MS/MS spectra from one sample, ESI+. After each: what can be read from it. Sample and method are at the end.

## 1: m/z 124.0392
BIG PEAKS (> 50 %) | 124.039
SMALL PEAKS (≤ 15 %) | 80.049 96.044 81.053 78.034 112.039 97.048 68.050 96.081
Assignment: Composition C6H6NO2+; not identified further. Class: Pyridines and derivatives. Estimated probability 1.00. RT 51 s.

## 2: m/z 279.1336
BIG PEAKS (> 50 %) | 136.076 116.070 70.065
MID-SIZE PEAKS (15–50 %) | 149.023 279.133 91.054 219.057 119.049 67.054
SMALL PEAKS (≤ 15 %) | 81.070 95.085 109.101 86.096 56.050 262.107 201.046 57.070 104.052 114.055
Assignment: Level 3: C14H18N2O4 | [M+H]+ | tyrosyl-proline or isomer | NC(Cc1ccc(O)cc1)C(=O)N1CCCC1C(=O)O. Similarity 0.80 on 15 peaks. RT 51 s.

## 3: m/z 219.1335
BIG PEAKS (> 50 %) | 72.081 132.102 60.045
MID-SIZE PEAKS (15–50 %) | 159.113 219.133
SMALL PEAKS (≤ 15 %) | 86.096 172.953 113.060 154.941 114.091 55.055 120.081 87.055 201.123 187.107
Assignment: C9H19N2O4+; most likely C9H18N2O4 as [M+H]+. No structure assigned. Class: Carboxylic acids and derivatives. Estimated probability 0.99. RT 52 s.
Structure candidates for C9H18N2O4 [M+H]+, most likely first: COC(=O)C(NC(=O)C(N)CO)C(C)C (in silico): 18%; something else: 82%

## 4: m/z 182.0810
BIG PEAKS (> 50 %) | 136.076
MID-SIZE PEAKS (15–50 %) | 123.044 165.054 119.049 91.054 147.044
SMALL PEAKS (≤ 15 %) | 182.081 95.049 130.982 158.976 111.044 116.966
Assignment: Composition C9H12NO3+; not identified further. Class: Carboxylic acids and derivatives. Estimated probability 1.00. RT 53 s.

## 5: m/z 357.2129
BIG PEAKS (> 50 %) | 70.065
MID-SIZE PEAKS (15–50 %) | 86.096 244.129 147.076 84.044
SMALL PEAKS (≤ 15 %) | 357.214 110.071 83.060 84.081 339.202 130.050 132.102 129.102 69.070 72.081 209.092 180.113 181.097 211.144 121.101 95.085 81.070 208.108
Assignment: C16H29N4O5+; most likely C16H28N4O5 as [M+H]+. No structure assigned. Estimated probability 0.97. RT 53 s.
Structure candidates for C16H28N4O5 [M+H]+, most likely first: Gln-Pro-Ile, CCC(C)C(NC(=O)C1CCCN1C(=O)C(N)CCC(N)=O)C(=O)O: 11%; Gln-Ile-Pro, CCC(C)C(NC(=O)C(N)CCC(N)=O)C(=O)N1CCCC1C(=O)O: 6%; something else: 83%

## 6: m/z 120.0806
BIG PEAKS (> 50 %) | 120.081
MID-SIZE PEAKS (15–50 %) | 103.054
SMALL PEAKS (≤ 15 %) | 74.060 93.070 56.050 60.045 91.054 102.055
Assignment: Composition C8H10N+; not identified further. Estimated probability 1.00. RT 56 s.

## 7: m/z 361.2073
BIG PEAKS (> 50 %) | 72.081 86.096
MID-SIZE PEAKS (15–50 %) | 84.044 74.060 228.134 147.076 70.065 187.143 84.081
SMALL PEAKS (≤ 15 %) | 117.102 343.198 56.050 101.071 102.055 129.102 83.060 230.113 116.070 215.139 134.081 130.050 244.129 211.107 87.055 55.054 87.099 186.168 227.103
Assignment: C15H29N4O6+; most likely C15H28N4O6 as [M+H]+. No structure assigned. Estimated probability 0.71. RT 57 s.
Structure candidates for C15H28N4O6 [M+H]+, most likely first: Thr-Leu-Gln, CC(C)CC(NC(=O)C(N)C(C)O)C(=O)NC(CCC(N)=O)C(=O)O: 15%; Thr-Ile-Gln, CCC(C)C(NC(=O)C(N)C(C)O)C(=O)NC(CCC(N)=O)C(=O)O: 9%; Ile-Thr-Gln, CCC(C)C(N)C(=O)NC(C(=O)NC(CCC(N)=O)C(=O)O)C(C)O: 7%; something else: 69%

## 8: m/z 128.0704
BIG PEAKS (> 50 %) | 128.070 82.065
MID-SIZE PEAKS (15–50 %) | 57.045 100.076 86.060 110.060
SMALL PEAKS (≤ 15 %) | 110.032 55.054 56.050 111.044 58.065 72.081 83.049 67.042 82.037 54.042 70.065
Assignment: Composition C6H10NO2+; not identified further. Estimated probability 1.00. RT 57 s.

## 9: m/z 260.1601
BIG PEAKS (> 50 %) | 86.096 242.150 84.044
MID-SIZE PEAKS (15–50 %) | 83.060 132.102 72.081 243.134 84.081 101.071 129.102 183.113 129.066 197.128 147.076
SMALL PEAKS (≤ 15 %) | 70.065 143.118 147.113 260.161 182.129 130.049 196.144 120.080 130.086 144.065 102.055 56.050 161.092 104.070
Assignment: C11H22N3O4+; most likely C11H21N3O4 as [M+H]+. No structure assigned. Class: Carboxylic acids and derivatives. Estimated probability 0.95. RT 57 s.
Structure candidates for C11H21N3O4 [M+H]+, most likely first: Gln-Ile, CCC(C)C(NC(=O)C(N)CCC(N)=O)C(=O)O: 13%; Gln-Leu, CC(C)CC(NC(=O)C(N)CCC(N)=O)C(=O)O: 4%; something else: 83%

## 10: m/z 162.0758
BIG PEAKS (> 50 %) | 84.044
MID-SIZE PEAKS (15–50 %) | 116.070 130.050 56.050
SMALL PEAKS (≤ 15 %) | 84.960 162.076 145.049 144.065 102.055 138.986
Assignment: [M+H]+ of Glutamic acid gamma methyl ester (C6H11NO4); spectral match. COC(=O)CCC(N)C(=O)O. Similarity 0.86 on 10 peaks. RT 60 s.

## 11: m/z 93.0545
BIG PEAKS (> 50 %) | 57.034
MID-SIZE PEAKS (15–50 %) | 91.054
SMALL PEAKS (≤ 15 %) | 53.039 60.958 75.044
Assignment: C3H9O3+; most likely C3H8O3 as [M+H]+. No structure assigned. Class: Organooxygen compounds. Estimated probability 1.00. RT 61 s.
Structure candidates for C3H8O3 [M+H]+, most likely first: Glycerol, OCC(O)CO: 62%; something else: 38%

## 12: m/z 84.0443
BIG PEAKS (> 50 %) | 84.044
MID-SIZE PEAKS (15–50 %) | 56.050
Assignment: Composition C4H6NO+; not identified further. May be an in-source fragment. Estimated probability 0.99. RT 63 s.

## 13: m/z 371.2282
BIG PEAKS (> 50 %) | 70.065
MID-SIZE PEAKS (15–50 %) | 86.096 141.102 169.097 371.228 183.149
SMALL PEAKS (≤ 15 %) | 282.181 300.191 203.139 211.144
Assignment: C17H31N4O5+; most likely C17H30N4O5 as [M+H]+. No structure assigned. Class: Polypeptides. Estimated probability 1.00. RT 66 s.
Structure candidates for C17H30N4O5 [M+H]+, most likely first: CCC(C)C(NC(=O)C1CCCN1C(=O)C(C)N)C(=O)NC(C)C(=O)O (in silico): 19%; something else: 81%

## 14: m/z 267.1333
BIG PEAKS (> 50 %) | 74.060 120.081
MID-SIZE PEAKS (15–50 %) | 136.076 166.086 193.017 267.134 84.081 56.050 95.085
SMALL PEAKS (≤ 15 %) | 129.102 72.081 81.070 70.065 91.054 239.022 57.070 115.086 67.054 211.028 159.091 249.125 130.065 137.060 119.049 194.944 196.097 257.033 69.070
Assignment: Level 3: C13H18N2O4 | [M+H]+ | H-Thr-Phe-OH or isomer | O=C(O)C(Cc1ccccc1)NC(=O)C(N)C(C)O. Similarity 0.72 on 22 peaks. RT 69 s.

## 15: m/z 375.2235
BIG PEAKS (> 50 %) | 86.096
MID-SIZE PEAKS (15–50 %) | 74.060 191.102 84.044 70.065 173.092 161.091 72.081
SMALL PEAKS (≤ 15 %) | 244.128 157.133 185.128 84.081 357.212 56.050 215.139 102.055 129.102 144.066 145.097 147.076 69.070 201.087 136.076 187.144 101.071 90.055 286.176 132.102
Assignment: C16H31N4O6+; most likely C16H30N4O6 as [M+H]+. No structure assigned. Estimated probability 0.93. RT 69 s.

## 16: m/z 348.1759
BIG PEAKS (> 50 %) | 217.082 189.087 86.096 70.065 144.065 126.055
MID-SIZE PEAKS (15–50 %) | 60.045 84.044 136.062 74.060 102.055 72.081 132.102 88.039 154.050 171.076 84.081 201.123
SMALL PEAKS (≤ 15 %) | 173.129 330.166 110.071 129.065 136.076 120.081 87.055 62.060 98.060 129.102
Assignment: C14H26N3O7+; most likely C14H25N3O7 as [M+H]+. No structure assigned. Estimated probability 0.96. RT 75 s.

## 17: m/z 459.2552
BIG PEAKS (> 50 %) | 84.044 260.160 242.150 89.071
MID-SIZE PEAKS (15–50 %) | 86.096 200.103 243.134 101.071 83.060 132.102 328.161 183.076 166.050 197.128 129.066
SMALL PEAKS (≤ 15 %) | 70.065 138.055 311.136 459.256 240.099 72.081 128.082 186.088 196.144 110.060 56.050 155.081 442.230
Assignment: C19H35N6O7+; most likely C19H34N6O7 as [M+H]+. No structure assigned. Class: Polypeptides. Estimated probability 1.00. RT 80 s.
Structure candidates for C19H34N6O7 [M+H]+, most likely first: CC(C)CC(NC(=O)C(CCC(N)=O)NC(=O)C(CCC(N)=O)NC(=O)C(C)N)C(=O)O (in silico): 15%; CCC(C)C(NC(=O)C(CCC(N)=O)NC(=O)C(CCC(N)=O)NC(=O)C(C)N)C(=O)O (in silico): 5%; something else: 80%

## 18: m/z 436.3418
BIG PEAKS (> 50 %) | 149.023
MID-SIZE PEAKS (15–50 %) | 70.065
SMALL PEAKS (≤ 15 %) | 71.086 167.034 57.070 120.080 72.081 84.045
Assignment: C26H46NO4+; most likely C26H42O4 as [M+NH4]+. No structure assigned. Class: Benzene and substituted derivatives. Estimated probability 0.99. RT 80 s.

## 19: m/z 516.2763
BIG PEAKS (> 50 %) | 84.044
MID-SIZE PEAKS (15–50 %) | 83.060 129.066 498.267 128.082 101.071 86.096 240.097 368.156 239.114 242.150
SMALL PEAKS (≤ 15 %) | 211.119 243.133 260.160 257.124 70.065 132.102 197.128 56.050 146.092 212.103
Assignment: C21H38N7O8+; most likely C21H37N7O8 as [M+H]+. No structure assigned. Estimated probability 0.95. RT 81 s.
Structure candidates for C21H37N7O8 [M+H]+, most likely first: CC(C)CC(NC(=O)C(CCC(N)=O)NC(=O)C(CCC(N)=O)NC(=O)C(N)CCC(N)=O)C(=O)O (in silico): 7%; CCC(C)C(NC(=O)C(CCC(N)=O)NC(=O)C(CCC(N)=O)NC(=O)C(N)CCC(N)=O)C(=O)O (in silico): 5%; something else: 88%

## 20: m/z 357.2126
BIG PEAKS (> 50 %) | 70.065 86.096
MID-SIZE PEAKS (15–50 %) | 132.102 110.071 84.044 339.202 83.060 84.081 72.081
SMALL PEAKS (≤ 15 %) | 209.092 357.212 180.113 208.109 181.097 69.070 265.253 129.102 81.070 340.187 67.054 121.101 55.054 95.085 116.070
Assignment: C16H29N4O5+; most likely C16H28N4O5 as [M+H]+. No structure assigned. Estimated probability 0.97. RT 81 s.
Structure candidates for C16H28N4O5 [M+H]+, most likely first: Gln-Pro-Ile, CCC(C)C(NC(=O)C1CCCN1C(=O)C(N)CCC(N)=O)C(=O)O: 11%; Gln-Ile-Pro, CCC(C)C(NC(=O)C(N)CCC(N)=O)C(=O)N1CCCC1C(=O)O: 6%; something else: 83%

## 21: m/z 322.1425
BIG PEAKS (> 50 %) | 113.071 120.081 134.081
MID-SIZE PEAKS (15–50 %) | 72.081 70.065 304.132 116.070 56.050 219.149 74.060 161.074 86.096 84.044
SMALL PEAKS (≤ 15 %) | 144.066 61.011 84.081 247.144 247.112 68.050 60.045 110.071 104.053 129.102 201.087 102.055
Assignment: C12H24N3O5S+; most likely C12H23N3O5S as [M+H]+. No structure assigned. Class: Carboxylic acids and derivatives. Estimated probability 0.99. RT 82 s.
Structure candidates for C12H23N3O5S [M+H]+, most likely first: COC(=O)C(NC(=O)C(CCSC)NC(=O)CN)C(C)O (in silico): 19%; something else: 81%

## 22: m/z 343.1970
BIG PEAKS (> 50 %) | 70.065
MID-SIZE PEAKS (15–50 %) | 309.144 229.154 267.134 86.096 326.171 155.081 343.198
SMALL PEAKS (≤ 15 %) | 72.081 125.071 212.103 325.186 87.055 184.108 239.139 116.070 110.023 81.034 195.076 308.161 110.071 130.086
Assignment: C15H27N4O5+; most likely C15H26N4O5 as [M+H]+. No structure assigned. Class: Carboxylic acids and derivatives. Estimated probability 0.96. RT 85 s.
Structure candidates for C15H26N4O5 [M+H]+, most likely first: Asn-Ile-Pro, CCC(C)C(NC(=O)C(N)CC(N)=O)C(=O)N1CCCC1C(=O)O: 12%; Asn-Leu-Pro, CC(C)CC(NC(=O)C(N)CC(N)=O)C(=O)N1CCCC1C(=O)O: 5%; something else: 83%

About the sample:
Sample origin: Mus musculus
MS platform: Q Exactive
Preparation in this study: Aqueous-organic mixed extraction of stomach tissue; reverse phase C8 LC, Q Exactive Plus, positive ESI, data-dependent MS2.
Sample metadata: stomach position: right; health: Chagas disease (infected); material: stomach tissue; method: C8 reverse phase, positive ESI, Q Exactive Plus, ddMS2; time: 12 days
Data set: Mice GIMap Stomach Positive
Repository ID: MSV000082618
